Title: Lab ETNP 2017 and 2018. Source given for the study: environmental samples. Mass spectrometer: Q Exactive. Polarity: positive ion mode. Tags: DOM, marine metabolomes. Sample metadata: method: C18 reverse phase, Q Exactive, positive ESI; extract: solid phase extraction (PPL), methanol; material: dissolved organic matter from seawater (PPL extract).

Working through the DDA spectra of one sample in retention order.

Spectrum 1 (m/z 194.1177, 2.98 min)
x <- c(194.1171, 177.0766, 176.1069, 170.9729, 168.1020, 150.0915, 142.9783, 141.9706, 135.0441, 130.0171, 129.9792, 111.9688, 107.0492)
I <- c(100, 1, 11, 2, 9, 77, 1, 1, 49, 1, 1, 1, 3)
ann <- c("C11H16NO2+ precursor", NA, "C11H14NO+ loss of H2O", NA, "C9H14NO2+ loss of C2H2", "C9H12NO+ loss of C2H4O", NA, NA, "C8H7O2+ loss of C3H9N", NA, NA, NA, NA)
Result: The ion is C11H16NO2+.

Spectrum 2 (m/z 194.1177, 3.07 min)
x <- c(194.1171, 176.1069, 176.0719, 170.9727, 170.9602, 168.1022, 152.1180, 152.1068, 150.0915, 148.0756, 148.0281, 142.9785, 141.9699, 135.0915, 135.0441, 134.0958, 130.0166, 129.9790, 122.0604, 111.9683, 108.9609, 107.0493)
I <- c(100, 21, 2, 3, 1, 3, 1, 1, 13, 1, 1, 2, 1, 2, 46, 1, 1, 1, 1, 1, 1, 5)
ann <- c("C11H16NO2+ precursor", "C11H14NO+ loss of H2O", NA, NA, NA, "C9H14NO2+ loss of C2H2", NA, NA, "C9H12NO+ loss of C2H4O", NA, NA, NA, NA, NA, "C8H7O2+ loss of C3H9N", NA, NA, NA, NA, NA, NA, "C7H7O+ loss of C4H9NO")
Result: Ion C11H16NO2+, likely [M+H]+ of C11H15NO2; structure open.
Chance of each structure for C11H15NO2 [M+H]+: 2-phenyl-2-(propylamino)acetic acid, CCCNC(C(=O)O)c1ccccc1 13%; 2-phenyl-2-(trimethylazaniumyl)acetate, C[N+](C)(C)C(C(=O)[O-])c1ccccc1 7%; not listed 80%

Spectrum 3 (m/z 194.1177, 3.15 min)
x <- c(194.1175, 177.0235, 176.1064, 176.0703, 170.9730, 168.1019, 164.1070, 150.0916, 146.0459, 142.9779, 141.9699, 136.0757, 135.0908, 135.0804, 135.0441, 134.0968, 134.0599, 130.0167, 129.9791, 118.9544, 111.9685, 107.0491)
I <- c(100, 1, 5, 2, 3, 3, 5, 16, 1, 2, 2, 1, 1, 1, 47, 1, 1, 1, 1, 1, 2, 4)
ann <- c("C11H16NO2+ precursor", NA, "C11H14NO+ loss of H2O", NA, NA, "C9H14NO2+ loss of C2H2", "C10H14NO+ loss of CH2O", "C9H12NO+ loss of C2H4O", NA, NA, NA, NA, NA, NA, "C8H7O2+ loss of C3H9N", NA, NA, NA, NA, NA, NA, "C7H7O+ loss of C4H9NO")
Result: The ion is C11H16NO2+.
Chance of each structure: isoproterenol, CC(C)NCC(O)c1ccc(O)c(O)c1 as [M+H-H2O]+ 14%; 2-phenyl-2-(propan-2-ylamino)acetic acid, CC(C)NC(C(=O)O)c1ccccc1 as [M+H]+ 6%; (4-carboxyphenyl)methyl-trimethylazanium, C[N+](C)(C)Cc1ccc(C(=O)O)cc1 as [M]+ 5%; 2-phenyl-2-(propylamino)acetic acid, CCCNC(C(=O)O)c1ccccc1 as [M+H]+ 4%; not listed 71%

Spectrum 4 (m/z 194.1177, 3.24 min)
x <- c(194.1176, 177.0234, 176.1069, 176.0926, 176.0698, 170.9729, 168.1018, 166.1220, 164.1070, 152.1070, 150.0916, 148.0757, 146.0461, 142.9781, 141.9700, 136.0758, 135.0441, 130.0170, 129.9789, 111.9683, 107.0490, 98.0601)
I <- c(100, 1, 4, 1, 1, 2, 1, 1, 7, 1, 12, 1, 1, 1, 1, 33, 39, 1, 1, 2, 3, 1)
ann <- c("C11H16NO2+ precursor", NA, "C11H14NO+ loss of H2O", NA, NA, NA, NA, NA, "C10H14NO+ loss of CH2O", NA, "C9H12NO+ loss of C2H4O", NA, NA, NA, NA, "C8H10NO+ loss of C3H6O", "C8H7O2+ loss of C3H9N", NA, NA, NA, "C7H7O+ loss of C4H9NO", NA)
Result: The ion is C11H16NO2+.

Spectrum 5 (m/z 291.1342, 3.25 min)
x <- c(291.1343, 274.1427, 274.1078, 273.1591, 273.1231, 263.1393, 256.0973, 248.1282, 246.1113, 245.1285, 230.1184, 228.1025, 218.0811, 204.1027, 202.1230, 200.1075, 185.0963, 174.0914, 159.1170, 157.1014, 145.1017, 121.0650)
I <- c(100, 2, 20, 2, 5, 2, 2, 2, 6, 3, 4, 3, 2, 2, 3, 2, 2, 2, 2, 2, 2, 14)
ann <- c("C15H19N2O4+ precursor", NA, "C15H16NO4+ loss of NH3", NA, "C15H17N2O3+ loss of H2O", "C14H19N2O3+ loss of CO", "C15H14NO3+ loss of H2O + NH3", "C14H18NO3+ loss of HNCO", NA, "C14H17N2O2+ loss of CH2O2", "C14H16NO2+ loss of CH3NO2", "C14H14NO2+ loss of CH5NO2", "C12H12NO3+ loss of C3H7NO", "C12H14NO2+ loss of C3H5NO2", "C13H16NO+ loss of C2H3NO3", "C13H14NO+ loss of C2H5NO3", "C13H13O+", "C11H12NO+", "C12H15+", "C12H13+", "C11H13+", "C8H9O+")
Result: The ion is C15H19N2O4+.

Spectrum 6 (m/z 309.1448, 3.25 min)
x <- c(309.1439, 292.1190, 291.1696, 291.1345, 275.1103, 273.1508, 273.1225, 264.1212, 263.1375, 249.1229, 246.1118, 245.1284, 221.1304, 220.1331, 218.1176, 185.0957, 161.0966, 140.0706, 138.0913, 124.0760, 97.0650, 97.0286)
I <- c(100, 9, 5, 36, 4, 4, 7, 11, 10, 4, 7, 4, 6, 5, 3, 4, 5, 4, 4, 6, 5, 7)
ann <- c("C15H21N2O5+ precursor", "C15H18NO5+ loss of NH3", NA, "C15H19N2O4+ loss of H2O", NA, NA, "C15H17N2O3+ loss of 2 H2O", NA, NA, "C13H17N2O3+ loss of C2H4O2", "C14H16NO3+ loss of CH5NO2", "C14H17N2O2+ loss of CH2O2 + H2O", NA, "C13H18NO2+ loss of C2H3NO3", "C13H16NO2+ loss of C2H5NO3", "C13H13O+", "C11H13O+", "C7H10NO2+", "C8H12NO+", "C7H10NO+", "C6H9O+", "C5H5O2+")
Result: The ion is C15H21N2O5+.

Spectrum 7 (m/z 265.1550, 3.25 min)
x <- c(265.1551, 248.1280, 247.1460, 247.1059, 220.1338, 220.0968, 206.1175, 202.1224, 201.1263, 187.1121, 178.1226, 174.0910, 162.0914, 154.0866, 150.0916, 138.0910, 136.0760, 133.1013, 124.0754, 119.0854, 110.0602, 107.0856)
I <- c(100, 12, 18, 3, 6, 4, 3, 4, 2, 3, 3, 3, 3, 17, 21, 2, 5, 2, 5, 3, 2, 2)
ann <- c("C14H21N2O3+ precursor", "C14H18NO3+ loss of NH3", NA, NA, "C13H18NO2+ loss of CH3NO", "C12H14NO3+ loss of C2H7N", "C12H16NO2+ loss of C2H5NO", "C13H16NO+ loss of CH5NO2", NA, "C13H15O+ loss of CH6N2O2", "C11H16NO+ loss of C3H5NO2", "C11H12NO+ loss of C3H9NO2", "C10H12NO+", "C8H12NO2+", "C9H12NO+", "C8H12NO+", "C8H10NO+", "C10H13+", "C7H10NO+", "C9H11+", "C6H8NO+", "C8H11+")
Result: The ion is C14H21N2O3+.

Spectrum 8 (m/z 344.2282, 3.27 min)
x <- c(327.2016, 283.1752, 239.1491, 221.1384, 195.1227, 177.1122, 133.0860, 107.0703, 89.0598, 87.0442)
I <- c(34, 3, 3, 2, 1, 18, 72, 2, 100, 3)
ann <- c("C14H31O8+ loss of NH3", NA, NA, NA, NA, "C8H17O4+", "C6H13O3+", NA, "C4H9O2+", NA)
Result: Best structure, with high confidence: heptaethylene glycol, OCCOCCOCCOCCOCCOCCOCCO (C14H30O8, [M+NH4]+). Likely class: Organooxygen compounds.
Chance of each structure for C14H30O8 [M+NH4]+: heptaethylene glycol, OCCOCCOCCOCCOCCOCCOCCO 96%; not listed 4%

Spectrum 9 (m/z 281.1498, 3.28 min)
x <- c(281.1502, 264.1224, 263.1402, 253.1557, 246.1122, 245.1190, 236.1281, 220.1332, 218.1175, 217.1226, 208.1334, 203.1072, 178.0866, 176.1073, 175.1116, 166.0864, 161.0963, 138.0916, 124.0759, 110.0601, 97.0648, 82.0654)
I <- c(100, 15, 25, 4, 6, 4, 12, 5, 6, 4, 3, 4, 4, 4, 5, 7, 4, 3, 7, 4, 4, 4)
ann <- c("C14H21N2O4+ precursor", "C14H18NO4+ loss of NH3", "C14H19N2O3+ loss of H2O", "C13H21N2O3+ loss of CO", "C14H16NO3+ loss of H2O + NH3", NA, "C13H18NO3+ loss of CH3NO", "C13H18NO2+ loss of CH3NO2", "C13H16NO2+ loss of CH5NO2", NA, "C12H18NO2+ loss of C2H3NO2", "C13H15O2+ loss of CH6N2O2", "C10H12NO2+", "C11H14NO+", "C12H15O+", "C9H12NO2+", "C11H13O+", "C8H12NO+", "C7H10NO+", "C6H8NO+", "C6H9O+", "C5H8N+")
Result: Best ion formula, uncertain: C14H21N2O4+.

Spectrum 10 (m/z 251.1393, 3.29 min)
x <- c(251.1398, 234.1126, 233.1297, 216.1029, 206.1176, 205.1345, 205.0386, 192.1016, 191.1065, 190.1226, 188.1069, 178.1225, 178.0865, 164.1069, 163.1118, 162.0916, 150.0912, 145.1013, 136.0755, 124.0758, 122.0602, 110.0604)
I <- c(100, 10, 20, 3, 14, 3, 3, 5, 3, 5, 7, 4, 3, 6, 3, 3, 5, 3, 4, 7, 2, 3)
ann <- c("C13H19N2O3+ precursor", "C13H16NO3+ loss of NH3", "C13H17N2O2+ loss of H2O", "C13H14NO2+ loss of H2O + NH3", "C12H16NO2+ loss of CH3NO", "C12H17N2O+ loss of CH2O2", NA, "C11H14NO2+ loss of C2H5NO", "C12H15O2+ loss of CH4N2O", "C12H16NO+ loss of CH3NO2", "C12H14NO+ loss of CH5NO2", "C11H16NO+ loss of C2H3NO2", "C10H12NO2+ loss of C3H7NO", "C10H14NO+ loss of C3H5NO2", "C11H15O+ loss of C2H4N2O2", "C10H12NO+ loss of C3H7NO2", "C9H12NO+", "C11H13+", "C8H10NO+", "C7H10NO+", "C7H8NO+", "C6H8NO+")
Result: Ion C13H19N2O3+, likely [M+H]+ of C13H18N2O3; structure open.

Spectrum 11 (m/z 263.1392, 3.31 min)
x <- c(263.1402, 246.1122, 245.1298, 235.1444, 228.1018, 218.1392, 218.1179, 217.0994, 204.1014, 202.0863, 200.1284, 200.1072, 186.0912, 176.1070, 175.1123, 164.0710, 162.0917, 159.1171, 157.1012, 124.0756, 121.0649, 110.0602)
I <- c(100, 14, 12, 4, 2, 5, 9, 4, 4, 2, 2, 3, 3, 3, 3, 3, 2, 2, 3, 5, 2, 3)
ann <- c("C14H19N2O3+ precursor", "C14H16NO3+ loss of NH3", NA, "C13H19N2O2+ loss of CO", "C14H14NO2+ loss of H2O + NH3", NA, "C13H16NO2+ loss of CH3NO", NA, "C12H14NO2+ loss of C2H5NO", "C12H12NO2+ loss of C2H7NO", NA, "C13H14NO+ loss of CH5NO2", "C12H12NO+ loss of C2H7NO2", "C11H14NO+ loss of C3H5NO2", "C12H15O+ loss of C2H4N2O2", "C9H10NO2+ loss of C5H9NO", "C10H12NO+", "C12H15+", "C12H13+", "C7H10NO+", "C8H9O+", "C6H8NO+")
Result: The ion is C14H19N2O3+.

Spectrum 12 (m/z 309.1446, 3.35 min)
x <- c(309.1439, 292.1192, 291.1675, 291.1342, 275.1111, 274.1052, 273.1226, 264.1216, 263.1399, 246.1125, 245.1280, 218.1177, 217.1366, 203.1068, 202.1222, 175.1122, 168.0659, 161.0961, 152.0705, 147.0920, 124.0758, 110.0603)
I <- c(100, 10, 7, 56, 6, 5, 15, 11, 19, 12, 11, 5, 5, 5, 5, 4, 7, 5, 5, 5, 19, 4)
ann <- c("C15H21N2O5+ precursor", "C15H18NO5+ loss of NH3", NA, "C15H19N2O4+ loss of H2O", NA, NA, "C15H17N2O3+ loss of 2 H2O", NA, "C14H19N2O3+ loss of CH2O2", "C14H16NO3+ loss of CH5NO2", "C14H17N2O2+ loss of CH2O2 + H2O", "C13H16NO2+ loss of C2H5NO3", NA, "C13H15O2+", "C13H16NO+", "C12H15O+", "C8H10NO3+", "C11H13O+", "C8H10NO2+", "C9H11N2+", "C7H10NO+", "C6H8NO+")
Result: The ion is C15H21N2O5+.

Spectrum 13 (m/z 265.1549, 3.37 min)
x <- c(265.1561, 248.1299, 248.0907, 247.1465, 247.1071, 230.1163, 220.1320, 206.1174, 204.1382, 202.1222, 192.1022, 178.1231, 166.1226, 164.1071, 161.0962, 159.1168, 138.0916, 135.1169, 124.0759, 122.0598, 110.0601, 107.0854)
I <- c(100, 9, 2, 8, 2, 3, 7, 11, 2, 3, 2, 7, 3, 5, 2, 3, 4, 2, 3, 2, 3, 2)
ann <- c("C14H21N2O3+ precursor", NA, NA, NA, NA, NA, NA, "C12H16NO2+ loss of C2H5NO", "C13H18NO+ loss of CH3NO2", "C13H16NO+ loss of CH5NO2", "C11H14NO2+ loss of C3H7NO", "C11H16NO+ loss of C3H5NO2", "C10H16NO+ loss of C4H5NO2", "C10H14NO+", "C11H13O+", "C12H15+", "C8H12NO+", "C10H15+", "C7H10NO+", "C7H8NO+", "C6H8NO+", "C8H11+")
Result: The ion is C14H21N2O3+.

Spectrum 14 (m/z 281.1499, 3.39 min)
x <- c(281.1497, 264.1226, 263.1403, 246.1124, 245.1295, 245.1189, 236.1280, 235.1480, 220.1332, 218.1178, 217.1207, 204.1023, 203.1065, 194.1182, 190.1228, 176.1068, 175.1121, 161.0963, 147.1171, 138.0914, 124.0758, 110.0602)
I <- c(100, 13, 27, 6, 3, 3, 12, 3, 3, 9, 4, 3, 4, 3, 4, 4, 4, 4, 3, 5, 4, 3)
ann <- c("C14H21N2O4+ precursor", "C14H18NO4+ loss of NH3", "C14H19N2O3+ loss of H2O", "C14H16NO3+ loss of H2O + NH3", "C14H17N2O2+ loss of 2 H2O", NA, "C13H18NO3+ loss of CH3NO", NA, "C13H18NO2+ loss of CH3NO2", "C13H16NO2+ loss of CH5NO2", NA, "C12H14NO2+ loss of C2H7NO2", "C13H15O2+ loss of CH6N2O2", "C11H16NO2+ loss of C3H5NO2", "C12H16NO+ loss of C2H5NO3", "C11H14NO+", "C12H15O+", "C11H13O+", "C11H15+", "C8H12NO+", "C7H10NO+", "C6H8NO+")
Result: Best ion formula, uncertain: C14H21N2O4+.

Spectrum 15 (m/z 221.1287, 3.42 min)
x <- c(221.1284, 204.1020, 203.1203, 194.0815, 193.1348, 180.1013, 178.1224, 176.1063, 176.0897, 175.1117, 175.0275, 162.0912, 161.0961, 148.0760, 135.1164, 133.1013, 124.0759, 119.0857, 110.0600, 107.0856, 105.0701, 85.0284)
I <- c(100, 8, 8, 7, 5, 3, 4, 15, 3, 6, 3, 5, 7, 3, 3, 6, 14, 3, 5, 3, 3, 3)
ann <- c("C12H17N2O2+ precursor", "C12H14NO2+ loss of NH3", NA, NA, NA, "C10H14NO2+ loss of C2H3N", "C11H16NO+ loss of HNCO", "C11H14NO+ loss of CH3NO", NA, NA, NA, "C10H12NO+ loss of C2H5NO", "C11H13O+ loss of CH4N2O", "C9H10NO+ loss of C3H7NO", "C10H15+ loss of C2H2N2O2", "C10H13+ loss of C2H4N2O2", "C7H10NO+ loss of C5H7NO", "C9H11+", "C6H8NO+", "C8H11+", "C8H9+", "C4H5O2+")
Result: The ion is C12H17N2O2+.

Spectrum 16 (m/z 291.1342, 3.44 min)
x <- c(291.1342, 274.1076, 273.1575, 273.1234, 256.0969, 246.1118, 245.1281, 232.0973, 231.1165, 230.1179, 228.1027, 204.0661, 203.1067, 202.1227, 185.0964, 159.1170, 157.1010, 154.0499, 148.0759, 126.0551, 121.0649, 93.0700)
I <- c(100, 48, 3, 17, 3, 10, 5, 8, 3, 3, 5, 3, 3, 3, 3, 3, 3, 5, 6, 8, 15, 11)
ann <- c("C15H19N2O4+ precursor", "C15H16NO4+ loss of NH3", NA, "C15H17N2O3+ loss of H2O", "C15H14NO3+ loss of H2O + NH3", "C14H16NO3+ loss of CH3NO", "C14H17N2O2+ loss of CH2O2", "C13H14NO3+ loss of C2H5NO", NA, "C14H16NO2+ loss of CH3NO2", "C14H14NO2+ loss of CH5NO2", "C11H10NO3+ loss of C4H9NO", "C13H15O2+ loss of C2H4N2O2", "C13H16NO+ loss of C2H3NO3", "C13H13O+", "C12H15+", "C12H13+", "C7H8NO3+", "C9H10NO+", "C6H8NO2+", "C8H9O+", "C7H9+")
Result: The ion is C15H19N2O4+.

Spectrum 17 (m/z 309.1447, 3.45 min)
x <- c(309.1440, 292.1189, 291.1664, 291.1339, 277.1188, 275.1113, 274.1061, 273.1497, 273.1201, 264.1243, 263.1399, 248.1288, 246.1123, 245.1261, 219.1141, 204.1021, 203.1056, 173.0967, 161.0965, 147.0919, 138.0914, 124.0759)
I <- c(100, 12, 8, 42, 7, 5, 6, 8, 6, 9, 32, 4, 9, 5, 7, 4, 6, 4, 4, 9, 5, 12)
ann <- c("C15H21N2O5+ precursor", "C15H18NO5+ loss of NH3", NA, "C15H19N2O4+ loss of H2O", "C14H17N2O4+ loss of CH4O", NA, NA, NA, NA, "C14H18NO4+ loss of CH3NO", "C14H19N2O3+ loss of CH2O2", "C14H18NO3+ loss of CH3NO2", "C14H16NO3+ loss of CH5NO2", NA, NA, "C12H14NO2+", NA, "C12H13O+", "C11H13O+", "C9H11N2+", "C8H12NO+", "C7H10NO+")
Result: The ion is C15H21N2O5+.

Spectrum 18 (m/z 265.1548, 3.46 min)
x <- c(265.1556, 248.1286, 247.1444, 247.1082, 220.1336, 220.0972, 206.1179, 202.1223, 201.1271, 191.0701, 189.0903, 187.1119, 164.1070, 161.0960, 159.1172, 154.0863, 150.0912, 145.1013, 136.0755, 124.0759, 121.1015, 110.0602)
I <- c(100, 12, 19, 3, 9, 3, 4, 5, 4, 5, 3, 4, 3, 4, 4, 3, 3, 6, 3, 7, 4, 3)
ann <- c("C14H21N2O3+ precursor", "C14H18NO3+ loss of NH3", "C14H19N2O2+ loss of H2O", NA, "C13H18NO2+ loss of CH3NO", "C12H14NO3+ loss of C2H7N", "C12H16NO2+ loss of C2H5NO", "C13H16NO+ loss of CH5NO2", NA, "C11H11O3+ loss of C3H10N2", "C12H13O2+ loss of C2H8N2O", "C13H15O+ loss of CH6N2O2", "C10H14NO+", "C11H13O+", "C12H15+", "C8H12NO2+", "C9H12NO+", "C11H13+", "C8H10NO+", "C7H10NO+", "C9H13+", "C6H8NO+")
Result: The ion is C14H21N2O3+.

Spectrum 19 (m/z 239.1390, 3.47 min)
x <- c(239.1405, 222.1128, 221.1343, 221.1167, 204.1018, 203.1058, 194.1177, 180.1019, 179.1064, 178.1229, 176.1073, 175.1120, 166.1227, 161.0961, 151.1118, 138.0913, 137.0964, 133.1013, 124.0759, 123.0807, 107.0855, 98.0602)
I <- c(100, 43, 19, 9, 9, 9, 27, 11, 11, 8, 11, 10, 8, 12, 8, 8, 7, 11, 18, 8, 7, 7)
ann <- c("C12H19N2O3+ precursor", "C12H16NO3+ loss of NH3", NA, NA, "C12H14NO2+ loss of H2O + NH3", NA, "C11H16NO2+ loss of CH3NO", "C10H14NO2+ loss of C2H5NO", "C11H15O2+ loss of CH4N2O", "C11H16NO+ loss of CH3NO2", "C11H14NO+ loss of CH5NO2", NA, "C10H16NO+ loss of C2H3NO2", "C11H13O+ loss of CH6N2O2", "C10H15O+ loss of C2H4N2O2", "C8H12NO+", "C9H13O+", "C10H13+", "C7H10NO+", "C8H11O+", "C8H11+", "C5H8NO+")
Result: The ion is C12H19N2O3+.

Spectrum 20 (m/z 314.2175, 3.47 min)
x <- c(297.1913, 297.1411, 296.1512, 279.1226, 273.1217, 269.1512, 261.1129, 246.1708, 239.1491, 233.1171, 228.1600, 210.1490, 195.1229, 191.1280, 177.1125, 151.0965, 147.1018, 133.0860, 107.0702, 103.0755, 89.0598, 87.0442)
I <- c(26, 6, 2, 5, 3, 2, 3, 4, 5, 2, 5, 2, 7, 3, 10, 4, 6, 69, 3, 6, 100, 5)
ann <- c("C13H29O7+ loss of NH3", NA, NA, NA, NA, NA, NA, "C12H24NO4+ loss of CH8O3", "C10H23O6+ loss of C3H9NO", NA, "C12H22NO3+ loss of CH10O4", NA, "C8H19O5+", NA, NA, NA, "C7H15O3+", "C6H13O3+", NA, "C5H11O2+", "C4H9O2+", "C4H7O2+")
Result: Ion C13H32NO7+, likely [M+NH4]+ of C13H28O7; structure open.

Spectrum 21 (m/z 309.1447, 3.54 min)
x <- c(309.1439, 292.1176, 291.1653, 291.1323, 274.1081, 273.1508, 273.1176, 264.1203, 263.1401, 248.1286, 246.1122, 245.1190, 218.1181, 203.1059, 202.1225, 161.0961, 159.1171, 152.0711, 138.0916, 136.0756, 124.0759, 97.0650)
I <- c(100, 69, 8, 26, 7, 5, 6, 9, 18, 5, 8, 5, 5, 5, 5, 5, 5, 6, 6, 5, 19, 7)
ann <- c("C15H21N2O5+ precursor", "C15H18NO5+ loss of NH3", NA, NA, "C15H16NO4+ loss of H2O + NH3", NA, NA, NA, "C14H19N2O3+ loss of CH2O2", "C14H18NO3+ loss of CH3NO2", "C14H16NO3+ loss of CH5NO2", NA, "C13H16NO2+ loss of C2H5NO3", "C13H15O2+", "C13H16NO+", "C11H13O+", "C12H15+", "C8H10NO2+", "C8H12NO+", "C8H10NO+", "C7H10NO+", "C6H9O+")
Result: The ion is C15H21N2O5+.

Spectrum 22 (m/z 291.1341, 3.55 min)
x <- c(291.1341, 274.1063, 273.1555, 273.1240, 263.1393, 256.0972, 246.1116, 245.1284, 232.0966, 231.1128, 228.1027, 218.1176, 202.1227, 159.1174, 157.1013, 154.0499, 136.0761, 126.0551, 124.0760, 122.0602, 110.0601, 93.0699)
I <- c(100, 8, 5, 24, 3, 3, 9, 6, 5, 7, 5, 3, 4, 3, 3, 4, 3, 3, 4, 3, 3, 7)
ann <- c("C15H19N2O4+ precursor", NA, NA, "C15H17N2O3+ loss of H2O", "C14H19N2O3+ loss of CO", "C15H14NO3+ loss of H2O + NH3", "C14H16NO3+ loss of CH3NO", "C14H17N2O2+ loss of CH2O2", "C13H14NO3+ loss of C2H5NO", "C13H15N2O2+ loss of C2H4O2", "C14H14NO2+ loss of CH5NO2", "C13H16NO2+ loss of C2H3NO2", "C13H16NO+ loss of C2H3NO3", "C12H15+", "C12H13+", "C7H8NO3+", "C8H10NO+", "C6H8NO2+", "C7H10NO+", "C7H8NO+", "C6H8NO+", "C7H9+")
Result: The ion is C15H19N2O4+.

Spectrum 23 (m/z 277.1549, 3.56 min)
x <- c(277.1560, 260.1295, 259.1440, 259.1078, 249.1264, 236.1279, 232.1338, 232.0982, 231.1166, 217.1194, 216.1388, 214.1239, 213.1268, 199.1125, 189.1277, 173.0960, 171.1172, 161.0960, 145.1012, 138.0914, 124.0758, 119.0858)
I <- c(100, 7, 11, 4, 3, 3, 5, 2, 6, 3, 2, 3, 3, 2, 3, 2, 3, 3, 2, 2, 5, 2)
ann <- c("C15H21N2O3+ precursor", "C15H18NO3+ loss of NH3", "C15H19N2O2+ loss of H2O", NA, NA, "C13H18NO3+ loss of C2H3N", "C14H18NO2+ loss of CH3NO", NA, NA, NA, "C14H18NO+ loss of CH3NO2", NA, NA, "C14H15O+ loss of CH6N2O2", "C13H17O+ loss of C2H4N2O2", "C12H13O+", "C13H15+", "C11H13O+", "C11H13+", "C8H12NO+", "C7H10NO+", "C9H11+")
Result: The ion is C15H21N2O3+.

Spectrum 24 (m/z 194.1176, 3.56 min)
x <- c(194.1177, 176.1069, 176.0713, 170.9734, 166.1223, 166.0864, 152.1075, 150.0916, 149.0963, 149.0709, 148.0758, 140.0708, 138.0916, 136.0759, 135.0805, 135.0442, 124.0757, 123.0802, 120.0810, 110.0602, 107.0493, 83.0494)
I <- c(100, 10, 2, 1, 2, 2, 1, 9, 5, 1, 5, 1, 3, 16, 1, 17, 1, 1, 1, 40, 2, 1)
ann <- c("C11H16NO2+ precursor", "C11H14NO+ loss of H2O", NA, NA, "C10H16NO+ loss of CO", "C9H12NO2+ loss of C2H4", NA, "C9H12NO+ loss of C2H4O", "C10H13O+ loss of CH3NO", NA, "C9H10NO+ loss of C2H6O", NA, "C8H12NO+ loss of C3H4O", "C8H10NO+ loss of C3H6O", NA, "C8H7O2+ loss of C3H9N", NA, NA, NA, "C6H8NO+ loss of C5H8O", "C7H7O+ loss of C4H9NO", NA)
Result: The ion is C11H16NO2+.

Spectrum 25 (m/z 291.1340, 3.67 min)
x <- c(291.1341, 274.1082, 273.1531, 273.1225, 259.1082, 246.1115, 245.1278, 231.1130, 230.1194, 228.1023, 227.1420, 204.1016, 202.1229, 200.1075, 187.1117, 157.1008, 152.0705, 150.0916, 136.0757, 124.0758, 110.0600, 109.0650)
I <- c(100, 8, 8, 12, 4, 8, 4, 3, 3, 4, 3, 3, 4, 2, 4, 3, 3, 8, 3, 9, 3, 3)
ann <- c("C15H19N2O4+ precursor", "C15H16NO4+ loss of NH3", NA, "C15H17N2O3+ loss of H2O", "C14H15N2O3+ loss of CH4O", NA, "C14H17N2O2+ loss of CH2O2", "C13H15N2O2+ loss of C2H4O2", NA, "C14H14NO2+ loss of CH5NO2", NA, "C12H14NO2+ loss of C3H5NO2", "C13H16NO+ loss of C2H3NO3", "C13H14NO+ loss of C2H5NO3", "C13H15O+", "C12H13+", "C8H10NO2+", "C9H12NO+", "C8H10NO+", "C7H10NO+", "C6H8NO+", "C7H9O+")
Result: The ion is C15H19N2O4+.
